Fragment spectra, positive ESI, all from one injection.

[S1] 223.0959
73.029:21 <C3H5O2+>
89.060:11 <C4H9O2+>
121.065:34 <C8H9O+>
133.086:5
135.080:12 <C9H11O+ loss of C3H4O3>
163.075:23 <C10H11O2+ loss of C2H4O2>
177.091:8 <C11H13O2+ loss of CH2O2>
181.086:100 <C10H13O3+ loss of C2H2O>
182.089:4
223.097:4 <C12H15O4+ (precursor)>
Assignment: Likely formula C12H14O4 ([M+H]+, ion C12H15O4+). (p = 0.96). Retention 2.7 min.

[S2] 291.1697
77.006:19
94.032:18
134.096:16 <C9H12N+>
166.086:42 <C9H12NO2+>
230.105:16 <C13H14N2O2+•>
231.149:50 <C14H19N2O+ loss of C2H4O2>
243.148:11 <C15H19N2O+ loss of CH4O2>
259.144:100 <C15H19N2O2+ loss of CH4O>
273.158:10
291.169:47 <C16H23N2O3+ (precursor)>
Assignment: Tentative composition C16H23N2O3+. (p = 0.89). Retention 2.7 min.

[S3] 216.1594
57.070:15 <C4H9+>
72.081:9
81.070:4
85.065:12 <C5H9O+>
86.097:100 <C5H12N+>
118.086:5
132.102:43 <C6H14NO2+ loss of C5H8O>
141.048:7
170.154:8 <C10H20NO+ loss of CH2O2>
185.038:3
Assignment: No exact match. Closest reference: Leu-C7:0, CCCCCCC(=O)NC(CC(C)C)C(=O)O ([M+H]+ 244.1907), shifted by -28.0313 (-C2H4). Formula C11H21NO3, [M+H]+. The formula is firmer than the structure. Retention 2.8 min.

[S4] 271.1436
55.055:12 <C4H7+>
69.070:5 <C5H9+>
83.086:31 <C6H11+>
97.065:12 <C6H9O+>
118.065:8 <C8H8N+>
126.091:100 <C7H12NO+>
225.066:15
253.061:5
253.133:44 <C16H17N2O+ loss of H2O>
271.144:20 <C16H19N2O2+ (precursor)>
Assignment: Composition C16H19N2O2+; not identified further. (p = 0.99). Retention 2.8 min.

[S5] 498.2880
86.096:25 <C5H12N+>
94.065:51 <C6H8N+>
126.022:29 <C2H8NO3S+>
200.092:100 <C9H14NO4+>
299.173:24 <C15H25NO5+•>
309.257:54 <C23H33+>
327.268:44 <C23H35O+>
337.252:49 <C24H33O+>
355.263:76 <C24H35O2+>
480.280:39 <C26H42NO5S+ loss of H2O>
Assignment: Composition C26H44NO6S+; not identified further. Class: Steroids and steroid derivatives. (p = 0.98). Retention 2.8 min.

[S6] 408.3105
107.086:24 <C8H11+>
147.117:13 <C11H15+>
159.117:12 <C12H15+>
161.133:14 <C12H17+>
337.252:17 <C24H33O+ loss of H9NO3>
355.263:100 <C24H35O2+ loss of 2 H2O + NH3>
356.267:12
373.274:13 <C24H37O3+ loss of H2O + NH3>
390.301:21 <C24H40NO3+ loss of H2O>
408.311:48 <C24H42NO4+ (precursor)>
Assignment: Composition C24H42NO4+; not identified further. Class: Steroids and steroid derivatives. (p = 1.00). Retention 2.8 min.

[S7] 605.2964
94.065:21 <C6H8N+>
148.076:27 <C9H10NO+>
154.086:23 <C8H12NO2+>
198.076:37 <C9H12NO4+>
200.092:33 <C9H14NO4+>
243.149:39 <C15H19N2O+>
255.149:100 <C16H19N2O+>
259.144:28 <C15H19N2O2+>
299.138:21 <C17H19N2O3+>
345.145:90 <C18H21N2O5+>
Assignment: Likely formula C33H40N4O7 ([M+H]+, ion C33H41N4O7+). Class: Tetrapyrroles and derivatives. (p = 0.96). Retention 2.9 min.

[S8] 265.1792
81.070:27 <C6H9+>
107.086:30 <C8H11+>
119.086:32 <C9H11+>
121.101:35 <C9H13+>
133.101:28 <C10H13+>
175.148:42 <C13H19+ loss of C3H6O3>
187.148:39 <C14H19+ loss of C2H6O3>
217.159:40 <C15H21O+ loss of CH4O2>
235.169:100 <C15H23O2+ loss of CH2O>
247.169:55 <C16H23O2+ loss of H2O>
Assignment: Level 3: related to the [M+H]+ ion of 7-methylidene-10-oxo-4-propan-2-ylundec-5-enoic acid, C=C(C=CC(CCC(=O)O)C(C)C)CCC(C)=O, with +C (+12.0000 Da). Ion C16H25O3+, neutral C16H24O3. The scaffold is a hypothesis. Retention 2.9 min.

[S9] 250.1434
57.070:9 <C4H9+>
81.070:4 <C6H9+>
85.065:7 <C5H9O+>
95.086:6 <C7H11+>
109.101:4
120.081:100 <C8H10N+>
121.084:3
134.096:4
166.086:62 <C9H12NO2+ loss of C5H8O>
182.049:3
Assignment: Composition C14H20NO3+; not identified further. Class: Carboxylic acids and derivatives. (p = 1.00). Retention 2.9 min.

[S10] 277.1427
165.091:29 <C10H13O2+>
189.091:26 <C12H13O2+ loss of C4H8O2>
203.107:20 <C13H15O2+ loss of C3H6O2>
213.128:14 <C15H17O+ loss of CH2O2 + H2O>
215.107:24 <C14H15O2+ loss of C2H6O2>
217.122:23 <C14H17O2+ loss of C2H4O2>
231.138:100 <C15H19O2+ loss of CH2O2>
241.122:39 <C16H17O2+ loss of 2 H2O>
259.133:77 <C16H19O3+ loss of H2O>
277.143:27 <C16H21O4+ (precursor)>
Assignment: Likely formula C16H20O4 ([M+H]+, ion C16H21O4+). (p = 0.85). Retention 2.9 min.
Chance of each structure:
- 0.21 CC1=C(C)C(=O)C(CCC2(C)CCC(=O)O2)=C(C)C1=O as [M+H]+
- 0.16 CC(=CCC1=C(C)C(=O)C(C)=C(C)C1=O)CCC(=O)O as [M+H]+
- 0.07 Tocopheronic acid, CC1=C(C)C(=O)C(CCC(C)(O)CCC(=O)O)=C(C)C1=O as [M+H-H2O]+
- 0.56 not listed

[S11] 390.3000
125.096:21 <C8H13O+>
145.101:24 <C11H13+>
215.180:20 <C16H23+>
227.143:28
245.154:35 <C16H21O2+>
309.257:94 <C23H33+ loss of CH7NO3>
337.252:59 <C24H33O+ loss of 2 H2O + NH3>
355.263:100 <C24H35O2+ loss of H2O + NH3>
372.291:49 <C24H38NO2+ loss of H2O>
390.301:78 <C24H40NO3+ (precursor)>
Assignment: Composition C24H40NO3+; not identified further. Class: Steroids and steroid derivatives. (p = 0.98). Retention 2.9 min.

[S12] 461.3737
72.081:25 <C4H10N+>
89.107:6 <C4H13N2+>
94.065:11 <C6H8N+>
154.086:4 <C8H12NO2+>
180.102:7 <C10H14NO2+>
200.092:18
309.258:4
443.363:4 <C28H47N2O2+ loss of H2O>
444.348:13 <C28H46NO3+ loss of NH3>
461.374:100 <C28H49N2O3+ (precursor)>
Assignment: Likely formula C28H48N2O3 ([M+H]+, ion C28H49N2O3+). Class: Steroids and steroid derivatives. (p = 0.93). Retention 3.0 min.
Chance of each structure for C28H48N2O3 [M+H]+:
- 0.13 CC(CCC(=O)NCCCCN)C1CCC2C3CCC4CC(O)CCC4(C)C3CC(=O)C12C (in silico)
- 0.03 CC(=CCC(=O)NCCCCN)C1CCC2C3C(O)CC4CC(O)CCC4(C)C3CCC12C (in silico)
- 0.84 not listed

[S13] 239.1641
89.060:100
105.033:35 <C7H5O+>
109.101:16 <C8H13+>
121.065:27 <C8H9O+>
125.096:25 <C8H13O+>
133.086:45
163.075:26
179.107:24 <C11H15O2+ loss of C3H8O>
193.159:22 <C13H21O+ loss of CH2O2>
221.154:14 <C14H21O2+ loss of H2O>
Assignment: Composition C14H23O3+; not identified further. (p = 0.99). Retention 3.0 min.

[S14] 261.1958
95.086:13 <C7H11+>
108.081:4 <C7H10N+>
110.097:3
122.096:100 <C8H12N+>
123.105:16
124.112:24 <C8H14N+>
136.112:17 <C9H14N+>
138.091:9 <C8H12NO+>
244.133:3
261.196:17 <C16H25N2O+ (precursor)>
Assignment: Composition C16H25N2O+; not identified further. (p = 0.98). Retention 3.0 min.

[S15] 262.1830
69.070:19 <C5H9+>
83.086:27 <C6H11+>
95.086:23 <C7H11+>
111.080:17 <C7H11O+>
122.096:38 <C8H12N+>
125.133:15 <C9H17+>
149.133:71 <C11H17+>
167.143:100 <C11H19O+ loss of C2H9NOS>
185.154:47 <C11H21O2+ loss of C2H7NS>
245.157:65 <C13H25O2S+ loss of NH3>
Assignment: Formula only (level 4): ion C13H28NO2S+; adduct uncertain. Retention 3.0 min.

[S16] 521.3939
84.081:38 <C5H10N+>
129.102:41 <C6H13N2O+>
130.086:29 <C6H12NO2+>
147.113:30 <C6H15N2O2+>
200.092:14 <C9H14NO4+>
321.258:9
339.268:9
485.374:35 <C30H49N2O3+ loss of 2 H2O>
503.384:40 <C30H51N2O4+ loss of H2O>
521.395:100 <C30H53N2O5+ (precursor)>
Assignment: Likely formula C30H52N2O5 ([M+H]+, ion C30H53N2O5+). Class: Steroids and steroid derivatives. (p = 0.96). Retention 3.1 min.

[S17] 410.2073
124.076:21 <C7H10NO+>
168.102:15 <C9H14NO2+>
215.118:14 <C13H15N2O+>
225.102:41 <C14H13N2O+>
243.113:75 <C14H15N2O2+>
285.123:100 <C16H17N2O3+>
286.127:10
291.170:27 <C16H23N2O3+>
301.154:17 <C17H21N2O3+>
410.207:93 <C23H28N3O4+ (precursor)>
Assignment: Composition C23H28N3O4+; not identified further. (p = 0.99). Retention 3.1 min.

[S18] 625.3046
94.065:18 <C6H8N+>
134.096:9 <C9H12N+>
148.076:97 <C9H10NO+>
154.086:8 <C8H12NO2+>
200.092:100 <C9H14NO4+>
243.149:6 <C15H19N2O+>
245.165:13 <C15H21N2O+>
257.164:7 <C16H21N2O+>
291.152:7 <C16H23N2OS+>
392.233:11 <C24H30N3O2+>
Assignment: Likely formula C33H44N4O6S ([M+H]+, ion C33H45N4O6S+). (p = 0.93). Retention 3.1 min.

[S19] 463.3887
72.081:31 <C4H10N+>
89.107:4 <C4H13N2+>
126.091:3 <C7H12NO+>
321.258:3
410.342:20 <C28H44NO+ loss of 2 H2O + NH3>
427.368:45 <C28H47N2O+ loss of 2 H2O>
428.357:9
445.379:49 <C28H49N2O2+ loss of H2O>
446.383:7
463.389:100 <C28H51N2O3+ (precursor)>
Assignment: Likely formula C28H50N2O3 ([M+H]+, ion C28H51N2O3+). Class: Steroids and steroid derivatives. (p = 0.96). Retention 3.1 min.

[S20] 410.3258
135.117:9 <C10H15+>
161.132:8 <C12H17+>
247.169:8
357.279:68 <C24H37O2+ loss of 2 H2O + NH3>
358.283:8
374.305:100 <C24H40NO2+ loss of 2 H2O>
375.309:13
392.316:94 <C24H42NO3+ loss of H2O>
393.319:11
410.327:12 <C24H44NO4+ (precursor)>
Assignment: Composition C24H44NO4+; not identified further. (p = 0.99). Retention 3.1 min.

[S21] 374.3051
81.069:6 <C6H9+>
95.085:7 <C7H11+>
107.085:6 <C8H11+>
135.117:7 <C10H15+>
147.117:6 <C11H15+>
149.133:6 <C11H17+>
161.133:5 <C12H17+>
247.169:6 <C16H23O2+>
357.279:23 <C24H37O2+ loss of NH3>
374.306:100 <C24H40NO2+ (precursor)>
Assignment: Composition C24H40NO2+; not identified further. Class: Steroids and steroid derivatives. (p = 1.00) Possibly an in-source product of S20. Retention 3.1 min.

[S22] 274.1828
67.055:11 <C5H7+>
81.070:40 <C6H9+>
95.086:38 <C7H11+>
119.086:18 <C9H11+>
133.101:11 <C10H13+>
135.117:15 <C10H15+>
137.133:100 <C10H17+>
161.133:50 <C12H17+>
179.143:42 <C12H19O+ loss of C2H9NOS>
257.157:17 <C14H25O2S+ loss of NH3>
Assignment: Composition C14H28NO2S+; not identified further. (p = 0.96). Retention 3.1 min.

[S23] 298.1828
67.055:35 <C5H7+>
79.054:41 <C6H7+>
81.070:36 <C6H9+>
93.070:41 <C7H9+>
95.086:45 <C7H11+>
105.070:46 <C8H9+>
115.058:36 <C6H11S+>
119.086:60 <C9H11+>
161.132:100 <C12H17+>
251.072:36
Assignment: The ion is best explained as C16H28NO2S+. Retention 3.2 min.

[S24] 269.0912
81.070:3
95.086:3
209.071:8 <C13H9N2O+ loss of C2H4O2>
217.061:6 <C11H9N2O3+ loss of C4H4>
227.082:42 <C13H11N2O2+ loss of C2H2O>
228.085:3
251.081:25 <C15H11N2O2+ loss of H2O>
251.200:3
252.089:9 <C15H12N2O2+•>
269.092:100 <C15H13N2O3+ (precursor)>
Assignment: Likely formula C15H12N2O3 ([M+H]+, ion C15H13N2O3+). (p = 0.82). Retention 3.2 min.

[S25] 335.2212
81.070:24 <C6H9+>
93.070:20 <C7H9+>
107.086:21 <C8H11+>
121.065:96 <C8H9O+>
121.101:100 <C9H13+>
135.080:27 <C9H11O+>
163.075:49 <C10H11O2+>
299.200:23 <C20H27O2+ loss of 2 H2O>
317.211:27 <C20H29O3+ loss of H2O>
335.222:31 <C20H31O4+ (precursor)>
Assignment: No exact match. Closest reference: FA 18:2;O3 ([M+H-2H2O]+ 293.2111), shifted by +42.0106 (+C2H2O). That gives C20H31O4+. Treat the relationship as a lead only. Retention 3.2 min.

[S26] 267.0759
73.029:2 <C3H5O2+>
89.060:2
133.086:1
239.081:12 <C14H11N2O2+ loss of CO>
249.066:32 <C15H9N2O2+ loss of H2O>
250.073:53 <C15H10N2O2+•>
251.077:4
267.076:100 <C15H11N2O3+ (precursor)>
Assignment: Likely formula C15H10N2O3 ([M+H]+, ion C15H11N2O3+). (p = 0.97). Retention 3.2 min.
Chance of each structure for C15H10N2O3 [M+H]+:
- 0.04 COc1ccc2c3cc[n+]([O-])c4ccc(=O)n(c2c1)c34
- 0.04 2,12-dihydroxybenzimidazolo[2,1-a]isoquinolin-3-one, O=c1cc2ccn3c4ccccc4n(O)c3c-2cc1O
- 0.03 [O-][n+]1c2c(O)cccc2cc2c1c1ccccc1n2O (in silico)
- 0.89 not listed

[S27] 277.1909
81.070:4 <C6H9+>
83.086:8 <C6H11+>
93.070:4 <C7H9+>
107.085:4 <C8H11+>
121.101:4
124.112:23 <C8H14N+>
126.091:11 <C7H12NO+>
152.107:100 <C9H14NO+>
153.111:4
277.188:7 <C16H25N2O2+ (precursor)>
Assignment: Tentative composition C16H25N2O2+. (p = 0.51). Retention 3.2 min.

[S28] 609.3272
83.086:8 <C6H11+>
126.091:9 <C7H12NO+>
148.076:11 <C9H10NO+>
200.092:18 <C9H14NO4+>
221.092:15 <C11H13N2O3+>
317.149:56 <C17H21N2O4+>
331.165:37 <C18H23N2O4+>
484.244:100 <C26H34N3O6+>
485.247:13
609.329:14 <C33H45N4O7+ (precursor)>
Assignment: Likely formula C33H44N4O7 ([M+H]+, ion C33H45N4O7+). Class: Tetrapyrroles and derivatives. (p = 0.94). Retention 3.2 min.

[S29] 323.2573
81.070:79 <C6H9+>
87.026:82
95.085:100 <C7H11+>
109.101:99 <C8H13+>
121.101:52 <C9H13+>
123.117:92 <C9H15+>
125.060:80 <C7H9O2+>
137.132:55 <C10H17+>
305.246:65
323.258:60 <C20H35O3+ (precursor)>
Assignment: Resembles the [M+H-H2O]+ spectrum of FA 20:3 (m/z 289.2526); the precursor differs by +H2O2. That gives C20H35O3+. Treat the relationship as a lead only. Retention 3.2 min.

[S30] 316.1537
95.085:10 <C7H11+>
111.080:11 <C7H11O+>
148.076:46 <C9H10NO+>
160.076:12 <C10H10NO+>
174.055:41 <C10H8NO2+>
244.133:22 <C15H18NO2+ loss of C3H4O2>
256.133:23 <C16H18NO2+ loss of C2H4O2>
270.148:13 <C17H20NO2+ loss of CH2O2>
298.143:100 <C18H20NO3+ loss of H2O>
316.154:70 <C18H22NO4+ (precursor)>
Assignment: Likely formula C18H21NO4 ([M+H]+, ion C18H22NO4+). (p = 0.92). Retention 3.4 min.

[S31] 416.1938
73.029:42 <C3H5O2+>
81.070:39 <C6H9+>
89.060:100
94.065:32 <C6H8N+>
133.086:63
135.117:29 <C10H15+>
161.133:32 <C12H17+>
200.092:47 <C10H13N2NaO+•>
357.279:74
416.195:76 <C23H27N3NaO3+ (precursor)>
Assignment: Composition C23H27N3NaO3+; not identified further. This ion alone may not settle the call. (p = 0.93). Retention 3.5 min.

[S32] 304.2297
69.070:35 <C5H9+>
95.086:41 <C7H11+>
97.101:31 <C7H13+>
109.101:25 <C8H13+>
121.101:25 <C9H13+>
135.117:30 <C10H15+>
191.179:85 <C14H23+>
209.190:70 <C14H25O+ loss of C2H9NOS>
227.201:35 <C14H27O2+ loss of C2H7NS>
287.203:100 <C16H31O2S+ loss of NH3>
Assignment: Composition C16H34NO2S+; not identified further. (p = 0.92). Retention 3.5 min.

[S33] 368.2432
81.070:72 <C6H9+>
93.070:79 <C7H9+>
95.086:93 <C7H11+>
107.086:77 <C8H11+>
119.086:80 <C9H11+>
121.101:76 <C9H13+>
187.148:86 <C14H19+>
257.165:83
287.200:100 <C19H27O2+ loss of CH7NO3>
297.185:73 <C20H25O2+ loss of H9NO3>
Assignment: Composition C20H34NO5+; not identified further. (p = 0.99). Retention 3.5 min.

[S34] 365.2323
81.070:27 <C6H9+>
93.070:27 <C7H9+>
95.086:31 <C7H11+>
105.070:23 <C8H9+>
107.086:40 <C8H11+>
109.101:47 <C8H13+>
119.086:20 <C9H11+>
121.101:23 <C9H13+>
123.117:100 <C9H15+>
137.096:31 <C9H13O+>
Assignment: Composition C21H33O5+; not identified further. (p = 0.99). Retention 3.5 min.

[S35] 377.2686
81.070:7 <C6H9+>
95.086:8 <C7H11+>
107.086:7 <C8H11+>
241.158:11
305.225:8
323.237:33 <C23H31O+ loss of 3 H2O>
331.263:7
341.248:20 <C23H33O2+ loss of 2 H2O>
359.258:100 <C23H35O3+ loss of H2O>
360.258:9
Assignment: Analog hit: aphidicolin | CC1(CO)C(O)CCC2(C)C1CCC1CC3CC12CCC3(O)CO | [M+H-H2O]+ | delta +56.0262 | +C3H4O. Ion formula C23H37O4+. The formula is firmer than the structure. Retention 3.5 min.

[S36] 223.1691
67.055:36 <C5H7+>
73.029:67 <C3H5O2+>
81.070:100 <C6H9+>
89.060:34
95.086:100 <C7H11+>
107.086:40 <C8H11+>
109.101:86 <C8H13+>
163.148:27 <C12H19+ loss of C2H4O2>
187.148:40 <C14H19+ loss of 2 H2O>
223.169:38 <C14H23O2+ (precursor)>
Assignment: Likely formula C14H22O2 ([M+H]+, ion C14H23O2+). (p = 0.77). Retention 3.6 min.

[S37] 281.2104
69.070:100 <C5H9+>
81.070:98 <C6H9+>
83.086:70 <C6H11+>
93.070:56 <C7H9+>
95.086:86 <C7H11+>
97.101:44 <C7H13+>
107.086:55 <C8H11+>
109.101:77 <C8H13+>
123.117:63 <C9H15+>
151.112:50
Assignment: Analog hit: FA 18:2;O | [M+H]+ | delta -16.0313 | -CH4. That gives C17H28O3 ([M+H]+). The scaffold is a hypothesis. Retention 3.6 min.

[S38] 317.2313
69.070:79 <C5H9+>
81.070:93 <C6H9+>
83.086:87 <C6H11+>
93.070:74 <C7H9+>
95.086:100 <C7H11+>
107.086:88 <C8H11+>
109.101:69 <C8H13+>
121.101:65 <C9H13+>
149.133:66 <C11H17+>
263.201:100 <C17H27O2+ loss of 3 H2O>
Assignment: Tentative composition C17H33O5+. (p = 0.72). Retention 3.6 min.

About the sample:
Source given for the study: environmental samples
Acquired on: Q Exactive
Preparation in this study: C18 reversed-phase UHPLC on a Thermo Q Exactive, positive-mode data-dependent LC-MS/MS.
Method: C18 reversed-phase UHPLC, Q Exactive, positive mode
Project: EMP 500 Metabolomics
